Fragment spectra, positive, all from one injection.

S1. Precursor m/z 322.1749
strong (>30%): 129.1022 120.0808 [C8H10N+] 86.0966 [C5H12N+]
medium (5-30%): 205.0973 [C11H13N2O2+ (loss of C5H11NO2)] 177.1024 [C10H13N2O+ (loss of C6H11NO3)] 175.1075 [C7H15N2O3+ (loss of C9H9NO)] 166.0864 [C9H12NO2+ (loss of C7H12N2O2)] 124.0757 [C7H10NO+ (loss of C9H14N2O3)] 121.0842 118.0863 [C5H12NO2+] 116.0706 [C5H10NO2+] 84.0809 [C5H10N+] 72.0811 [C4H10N+] 70.0655 [C4H8N+]
weak (<5%): 322.1761 [C16H24N3O4+ precursor] 277.1539 201.1231 157.0974 [C7H13N2O2+ (loss of C9H11NO2)] 143.1181 136.0756 136.0613 [C4H10NO4+ (loss of C12H14N2)] 132.1018 132.0806 110.0713 [C5H8N3+] 88.0393 84.0445 74.0605 60.0448
-> C16H24N3O4+; most likely C16H23N3O4 as [M+H]+. No structure assigned. Estimated probability 0.97. Observed at 2.1 min.

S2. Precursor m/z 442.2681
strong (>30%): 229.1553 [C11H21N2O3+] 228.1343 [C10H18N3O3+] 215.1393 [C10H19N2O3+] 200.1393 [C9H18N3O2+] 116.0706 [C5H10NO2+] 86.0965 [C5H12N+] 72.0811 [C4H10N+] 70.0655 [C4H8N+]
medium (5-30%): 327.2029 [C15H27N4O4+ (loss of C5H9NO2)] 272.1598 [C12H22N3O4+ (loss of C8H14N2O2)] 201.1426 201.1230 [C9H17N2O3+] 186.1238 [C8H16N3O2+] 185.1645 [C10H21N2O+] 183.1129 [C9H15N2O2+] 177.0547 [C10H9O3+] 155.1179 [C8H15N2O+] 155.0814 [C7H11N2O2+] 143.1179 [C7H15N2O+] 141.1021 [C7H13N2O+] 136.0758 [C8H10NO+] 129.1021 127.0864 [C6H11N2O+] 120.0808 [C8H10N+] 110.0713 [C5H8N3+] 102.0550 [C4H8NO2+] 87.0554 [C3H7N2O+] 84.0809 [C5H10N+] 84.0444 [C4H6NO+] 74.0605 [C3H8NO+]
weak (<5%): 328.2052 310.1744 [C15H24N3O4+ (loss of C5H12N2O2)] 214.1189 [C9H16N3O3+] 185.0917 [C8H13N2O3+] 183.1487 [C10H19N2O+] 87.0999
-> C20H36N5O6+; most likely C20H35N5O6 as [M+H]+. No structure assigned. Likely class: Carboxylic acids and derivatives. Estimated probability 0.90. Observed at 2.1 min.
Possible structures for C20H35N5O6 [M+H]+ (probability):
- 10% CCC(C)C(NC(=O)C(N)CC(N)=O)C(=O)NC(C(=O)N1CCCC1C(=O)O)C(C)C (in silico)
- 3% CC(C)CC(NC(=O)C(N)CC(N)=O)C(=O)NC(C(=O)N1CCCC1C(=O)O)C(C)C (in silico)
- 87% none of these

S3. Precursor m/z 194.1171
strong (>30%): 194.1171 [C11H16NO2+ precursor] 147.1168 133.1011 [C10H13+ (loss of CH3NO2)]
medium (5-30%): 177.0549 175.1116 165.1273 153.0547 148.1202 135.0440 [C8H7O2+ (loss of C3H9N)] 134.1045 131.0855 [C10H11+ (loss of CH5NO2)] 107.0855 [C8H11+ (loss of C3H5NO2)] 105.0699 [C8H9+ (loss of C3H7NO2)] 91.0542 [C7H7+ (loss of C4H9NO2)] 58.0656 [C3H8N+ (loss of C8H8O2)]
weak (<5%): 151.1117 147.0636 145.0282 136.0475 135.1169 135.0799 121.1012 [C9H13+ (loss of C2H3NO2)] 120.0811 119.0854 [C9H11+ (loss of C2H5NO2)] 108.0889 95.0854 93.0699 89.0597 81.0700 79.0544
-> The ion is C11H16NO2+. Estimated probability 0.92. Observed at 2.2 min.

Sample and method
Organism or sample type: Mus musculus
Instrument: Q Exactive
Material: feces
Strain: C57BL/6N
Method: C18 UHPLC, Q Exactive, positive mode
Title: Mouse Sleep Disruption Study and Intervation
Keywords: Sleep Disruption
MassIVE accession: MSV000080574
